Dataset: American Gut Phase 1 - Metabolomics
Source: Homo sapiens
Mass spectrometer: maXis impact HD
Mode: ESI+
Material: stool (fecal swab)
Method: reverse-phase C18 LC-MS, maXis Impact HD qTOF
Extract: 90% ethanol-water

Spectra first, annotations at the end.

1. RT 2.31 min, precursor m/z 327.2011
87.044: 41 <C4H7O2+>
89.060: 770 <C4H9O2+ (piece *CCOCCO)>
90.066: 42
117.074: 19
133.086: 884
134.090: 35
177.111: 375
195.116: 21
221.137: 56
239.147: 102
283.176: 75 <C12H27O7+ loss of C2H4O>
309.190: 27
325.172: 23
327.200: 1000 <precursor>
2. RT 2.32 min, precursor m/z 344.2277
89.060: 223 <C4H9O2+ (piece *CCOCCO)>
133.085: 273
177.112: 122
221.138: 37
239.149: 30
283.173: 25
327.201: 1000 <C14H31O8+ loss of NH3>
328.204: 130
344.227: 82 <precursor>
3. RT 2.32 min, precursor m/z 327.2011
89.060: 995 <C4H9O2+>
90.065: 52
107.071: 37
116.069: 25
133.085: 908
134.090: 51
135.096: 20
177.112: 500
195.124: 44
221.137: 64 <C10H21O5+>
239.149: 48 <C10H23O6+ loss of C4H8O2>
283.174: 66 <C12H27O7+ loss of C2H4O>
327.202: 1000 <precursor>
4. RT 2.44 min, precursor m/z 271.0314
92.050: 143
108.045: 154 <C6H6NO+>
116.025: 36
156.011: 1000 <C6H6NO2S+ (piece *S(=O)(=O)c1ccc(N)cc1)>
157.014: 66
158.007: 24
271.031: 422 <precursor>
5. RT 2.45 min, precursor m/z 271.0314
92.050: 148 <C6H6N+ (piece *c1ccc(N)cc1)>
108.044: 157 <C6H6NO+>
116.027: 50 <C3H6N3S+>
156.011: 1000 <C6H6NO2S+ (piece *S(=O)(=O)c1ccc(N)cc1)>
157.014: 60
271.031: 548 <precursor>
6. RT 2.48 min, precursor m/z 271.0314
92.049: 145 <C6H6N+ (piece *c1ccc(N)cc1)>
108.044: 199 <C6H6NO+>
116.028: 57 <C3H6N3S+>
156.011: 1000 <C6H6NO2S+ (piece *S(=O)(=O)c1ccc(N)cc1)>
157.014: 81
271.031: 538 <precursor>
7. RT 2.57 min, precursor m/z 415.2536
87.044: 71 <C4H7O2+>
89.060: 991 <C4H9O2+ (piece *CCOCCO)>
90.062: 29
131.068: 35
133.085: 1000
134.087: 65
151.105: 22
175.094: 24
177.112: 437
178.116: 28
219.115: 24
221.138: 200 <C10H21O5+ (piece *CCOCCOCCOCCOCCO)>
235.114: 27
265.151: 26
283.175: 33 <C12H27O7+ (piece *OCCOCCOCCOCCOCCOCCO)>
309.192: 28
327.196: 64
328.203: 43
353.222: 22
371.228: 53
372.217: 27
413.201: 24
415.254: 921 <precursor>
8. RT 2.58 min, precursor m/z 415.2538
87.043: 47 <C4H7O2+>
89.060: 841 <C4H9O2+ (piece *CCOCCO)>
90.063: 27
107.070: 25 <C4H11O3+ (piece *OCCOCCO)>
131.070: 30 <C6H11O3+>
133.086: 1000
134.090: 80
175.095: 31
177.111: 534
178.113: 28
221.138: 131 <C10H21O5+ (piece *CCOCCOCCOCCOCCO)>
239.149: 22 <C10H23O6+ (piece *OCCOCCOCCOCCOCCO)>
265.165: 61
283.175: 66 <C12H27O7+ (piece *OCCOCCOCCOCCOCCOCCO)>
309.189: 34 <C14H29O7+ (piece *CCOCCOCCOCCOCCOCCOCCO)>
327.199: 60
371.226: 61 <C16H35O9+ loss of C2H4O>
415.254: 995 <precursor>
9. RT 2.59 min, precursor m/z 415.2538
87.044: 43 <C4H7O2+>
89.060: 781 <C4H9O2+ (piece *CCOCCO)>
90.063: 33
107.068: 34
131.068: 32
133.086: 944
134.089: 51
175.096: 26 <C8H15O4+>
177.111: 553
178.113: 27
195.119: 21
221.138: 136 <C10H21O5+ (piece *CCOCCOCCOCCOCCO)>
222.140: 21
239.147: 28
265.169: 66
283.175: 37 <C12H27O7+ (piece *OCCOCCOCCOCCOCCOCCO)>
309.188: 24
327.202: 98
371.226: 71 <C16H35O9+ loss of C2H4O>
415.253: 1000 <precursor>
10. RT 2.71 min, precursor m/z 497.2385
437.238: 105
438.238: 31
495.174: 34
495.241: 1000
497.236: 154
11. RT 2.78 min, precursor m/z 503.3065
87.044: 71 <C4H7O2+>
89.060: 659 <C4H9O2+ (piece *CCOCCO)>
90.063: 20
107.069: 29 <C4H11O3+ (piece *OCCOCCO)>
131.070: 36 <C6H11O3+>
133.085: 902
134.088: 41
175.095: 32 <C8H15O4+>
177.112: 590
178.116: 59
219.123: 19
221.137: 167
222.141: 25
239.149: 27 <C10H23O6+ (piece *OCCOCCOCCOCCOCCO)>
265.165: 74
283.173: 26
309.192: 65
327.202: 35
353.213: 44
371.227: 29
397.247: 20
415.254: 52
459.279: 76
503.306: 1000 <precursor>
12. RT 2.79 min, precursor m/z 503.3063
87.044: 65 <C4H7O2+>
89.060: 749 <C4H9O2+ (piece *CCOCCO)>
90.065: 35
107.070: 25 <C4H11O3+ (piece *OCCOCCO)>
133.085: 869
134.088: 59
175.095: 32
177.112: 586
178.116: 55
219.121: 22
221.138: 147 <C10H21O5+ (piece *CCOCCOCCOCCOCCO)>
239.149: 19 <C10H23O6+ (piece *OCCOCCOCCOCCOCCO)>
265.165: 75
283.176: 32
309.192: 72
353.217: 22
371.224: 51
415.253: 45
459.278: 74
503.306: 1000 <precursor>
13. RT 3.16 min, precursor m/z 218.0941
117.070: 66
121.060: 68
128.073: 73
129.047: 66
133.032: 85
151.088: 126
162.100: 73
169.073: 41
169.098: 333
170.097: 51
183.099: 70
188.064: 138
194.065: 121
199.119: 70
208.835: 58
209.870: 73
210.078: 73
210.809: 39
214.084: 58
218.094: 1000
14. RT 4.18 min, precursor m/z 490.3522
121.064: 21 <C8H9O+>
128.070: 16
137.093: 16
140.105: 16
147.112: 16
156.102: 20 <C8H14NO2+>
161.133: 116 <C12H17+>
162.141: 17
165.090: 23 <C10H13O2+>
169.103: 17
177.115: 26
178.120: 41
255.211: 71 <C19H27+>
256.218: 21
273.219: 171
274.225: 48
383.294: 102 <C26H39O2+>
384.297: 43
412.321: 108 <C27H42NO2+ loss of C2H6O3>
413.323: 64
414.332: 18
430.330: 414 <C27H44NO3+ loss of C2H4O2>
431.335: 147
471.302: 17
472.336: 80
473.344: 30
488.336: 17
490.353: 1000 <precursor>
15. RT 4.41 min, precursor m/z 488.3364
81.036: 32
119.083: 52
121.065: 36 <C8H9O+>
137.066: 32
161.132: 140 <C12H17+>
179.137: 33
187.148: 31 <C14H19+>
197.079: 30
213.163: 42 <C16H21+>
217.160: 38
233.789: 30
271.205: 249 <C19H27O+>
272.071: 40
361.200: 34 <C21H29O5+>
381.284: 100
410.307: 143
411.317: 32
412.317: 62
427.231: 33
428.316: 370 <C27H42NO3+ loss of C2H4O2>
429.319: 102
430.326: 76
444.073: 30
469.326: 52
470.326: 71 <C29H44NO4+ loss of H2O>
471.326: 50
485.290: 43
488.336: 1000 <precursor>
16. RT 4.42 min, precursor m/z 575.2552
131.090: 40
195.133: 40 <C7H19N2O4+>
199.125: 71
226.191: 39
233.077: 51 <C8H13N2O6+>
249.090: 47 <C17H13O2+>
250.102: 309 <C17H13FN+>
251.109: 78
262.107: 41 <C14H16NO4+>
264.118: 54 <C18H15FN+>
276.115: 233 <C16H17FO3+•>
277.118: 57
292.147: 188 <C17H21FO3+•>
293.160: 63
302.129: 76 <C21H18O2+•>
318.166: 49
377.157: 43
380.164: 123
381.168: 45
422.213: 160 <C29H27FN2+•>
423.215: 52
436.135: 41
440.224: 679
441.228: 323
442.215: 44 <C32H28NO+>
466.197: 101
529.279: 45
575.253: 1000 <precursor>
17. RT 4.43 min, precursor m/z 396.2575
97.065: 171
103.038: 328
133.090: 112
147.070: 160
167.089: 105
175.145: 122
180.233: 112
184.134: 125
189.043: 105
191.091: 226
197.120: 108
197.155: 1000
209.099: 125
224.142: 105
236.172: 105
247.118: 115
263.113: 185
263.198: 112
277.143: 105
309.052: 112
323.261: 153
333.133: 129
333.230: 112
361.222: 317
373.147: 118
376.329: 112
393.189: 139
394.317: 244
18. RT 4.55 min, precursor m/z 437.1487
152.061: 26
153.069: 54 <C12H9+>
163.055: 24
178.077: 139 <C14H10+•>
179.079: 47
180.080: 250 <C13H10N+>
181.083: 33
190.065: 194 <C14H8N+>
191.071: 79
192.069: 82
203.058: 75 <C8H12ClN2O2+ (piece *n1c(CCCC)nc(Cl)c1C(=O)O)>
205.075: 70 <C14H9N2+>
206.083: 143 <C14H10N2+•>
207.091: 1000 <C14H11N2+>
208.095: 140
235.097: 958 <C14H11N4+ (piece *Cc1ccc(-c2ccccc2-c2nn[nH]n2)cc1)>
236.099: 116
437.150: 240 <precursor>
19. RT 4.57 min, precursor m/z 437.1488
153.069: 48 <C12H9+>
163.054: 34 <C13H7+>
178.077: 127 <C14H10+•>
179.077: 28
180.081: 247 <C13H10N+>
190.065: 212 <C14H8N+>
191.071: 60
192.068: 81
203.058: 71 <C8H12ClN2O2+ (piece *n1c(CCCC)nc(Cl)c1C(=O)O)>
205.075: 66 <C14H9N2+>
206.083: 128 <C14H10N2+•>
207.091: 1000 <C14H11N2+>
208.094: 123
235.097: 974 <C14H11N4+ (piece *Cc1ccc(-c2ccccc2-c2nn[nH]n2)cc1)>
236.100: 121
437.149: 281 <precursor>
20. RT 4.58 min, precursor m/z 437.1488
152.061: 20
153.070: 58 <C12H9+>
178.077: 135 <C14H10+•>
179.078: 32
180.081: 234 <C13H10N+>
181.084: 48
190.065: 207 <C14H8N+>
191.069: 73
192.069: 81
203.058: 69 <C8H12ClN2O2+ (piece *n1c(CCCC)nc(Cl)c1C(=O)O)>
205.075: 74 <C14H9N2+>
206.083: 155 <C14H10N2+•>
207.091: 945 <C14H11N2+>
208.093: 129
235.098: 1000 <C14H11N4+ (piece *Cc1ccc(-c2ccccc2-c2nn[nH]n2)cc1)>
236.100: 140
365.148: 24
437.148: 295 <precursor>
21. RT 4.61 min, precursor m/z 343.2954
183.173: 25
240.232: 1000 <C15H30NO+>
241.236: 147
343.295: 119 <precursor>
22. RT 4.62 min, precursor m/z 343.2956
183.174: 21
240.232: 1000 <C15H30NO+>
241.235: 157
343.295: 106 <precursor>

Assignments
1 (327.2011): Best structure, with high confidence: heptaethylene glycol, OCCOCCOCCOCCOCCOCCOCCO (C14H30O8, [M+H]+). Class: Organooxygen compounds.
Chance of each structure for C14H30O8 [M+H]+: heptaethylene glycol, OCCOCCOCCOCCOCCOCCOCCO: 96%; something else: 4%
2 (344.2277): Best structure, with high confidence: heptaethylene glycol, OCCOCCOCCOCCOCCOCCOCCO (C14H30O8, [M+NH4]+). Class: Organooxygen compounds.
Chance of each structure for C14H30O8 [M+NH4]+: heptaethylene glycol, OCCOCCOCCOCCOCCOCCOCCO: 97%; something else: 3%
3 (327.2011): Ion formula C14H31O8+; adduct and structure open. Class: Organooxygen compounds.
4 (271.0314): sulfamethizole, C9H10N4O2S2, [M+H]+, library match (level 2). SMILES Cc1nnc(NS(=O)(=O)c2ccc(N)cc2)s1. Class: Benzenoids > Benzene and substituted derivatives.
5 (271.0314): sulfamethizole, C9H10N4O2S2, [M+H]+, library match (level 2). SMILES Cc1nnc(NS(=O)(=O)c2ccc(N)cc2)s1. (Benzenoids / Benzene and substituted derivatives)
6 (271.0314): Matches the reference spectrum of sulfamethizole. Formula C9H10N4O2S2, ion [M+H]+, structure Cc1nnc(NS(=O)(=O)c2ccc(N)cc2)s1. Belongs to Benzenoids / Benzene and substituted derivatives.
7 (415.2536): Nonaethylene glycol, C18H38O10, [M+H]+, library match (level 2). SMILES OCCOCCOCCOCCOCCOCCOCCOCCOCCO. Compound class: Organooxygen compounds.
8 (415.2538): C18H38O10, seen as [M+H]+. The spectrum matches Nonaethylene glycol, OCCOCCOCCOCCOCCOCCOCCOCCOCCO (MSI level 2). (Organooxygen compounds)
9 (415.2538): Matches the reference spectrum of Nonaethylene glycol. Formula C18H38O10, ion [M+H]+, structure OCCOCCOCCOCCOCCOCCOCCOCCOCCO. Compound class: Organic oxygen compounds / Organooxygen compounds.
10 (497.2385): No confident match or formula.
11 (503.3065): C22H46O12, seen as [M+H]+. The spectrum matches undecaethylene glycol, C(COCCOCCOCCOCCO)OCCOCCOCCOCCOCCOCCO (MSI level 2). Class: Organic oxygen compounds / Organooxygen compounds.
12 (503.3063): [M+H]+ of undecaethylene glycol (C22H46O12); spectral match. OCCOCCOCCOCCOCCOCCOCCOCCOCCOCCOCCO. (Organooxygen compounds)
13 (218.0941): No annotation.
14 (490.3522): C29H48NO5+; most likely C29H47NO5 as [M+H]+. No structure assigned. Class: Steroids and steroid derivatives.
Chance of each structure for C29H47NO5 [M+H]+: CC(=O)OC1CC(CO)CNC12OC1CC3C4CCC5CC(O)CCC5(C)C4CCC3(C)C1C2C (in silico): 15%; CC(=O)OC1CCC2(C)C(CCC3C2CCC2(C)C3CC3OC4(NCC(CO)CC4O)C(C)C32)C1 (in silico): 3%; something else: 82%
15 (488.3364): Ion formula C29H46NO5+; adduct and structure open. Class: Steroids and steroid derivatives.
16 (575.2552): para-Hydroxyatorvastatin, CC(C)c1c(C(=O)Nc2ccc(O)cc2)c(-c2ccccc2)c(-c2ccc(F)cc2)n1CCC(O)CC(O)CC(=O)O or a close isomer (C33H35FN2O6, [M+H]+). Class: Pyrroles.
Chance of each structure for C33H35FN2O6 [M+H]+: para-Hydroxyatorvastatin, CC(C)c1c(C(=O)Nc2ccc(O)cc2)c(-c2ccccc2)c(-c2ccc(F)cc2)n1CCC(O)CC(O)CC(=O)O: 44%; ortho-Hydroxyatorvastatin, CC(C)c1c(C(=O)Nc2ccccc2O)c(-c2ccccc2)c(-c2ccc(F)cc2)n1CCC(O)CC(O)CC(=O)O: 12%; something else: 44%
17 (396.2575): Unknown.
18 (437.1487): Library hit: Losartan carboxylic acid; C22H21ClN6O2; [M+H]+; CCCCc1nc(Cl)c(C(=O)O)n1Cc1ccc(-c2ccccc2-c2nn[nH]n2)cc1. Class: Benzenoids > Benzene and substituted derivatives.
19 (437.1488): [M+H]+ of Losartan carboxylic acid (C22H21ClN6O2); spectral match. CCCCc1nc(Cl)c(C(=O)O)n1Cc1ccc(-c2ccccc2-c2nn[nH]n2)cc1. Belongs to Benzene and substituted derivatives.
20 (437.1488): C22H21ClN6O2, seen as [M+H]+. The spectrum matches Losartan carboxylic acid, CCCCc1nc(Cl)c(C(=O)O)n1Cc1ccc(-c2ccccc2-c2nn[nH]n2)cc1 (MSI level 2). Compound class: Benzene and substituted derivatives.
21 (343.2954): Ion formula C19H39N2O3+; adduct and structure open. Class: Carboxylic acids and derivatives.
22 (343.2956): Ion formula C19H39N2O3+; adduct and structure open. Class: Carboxylic acids and derivatives.
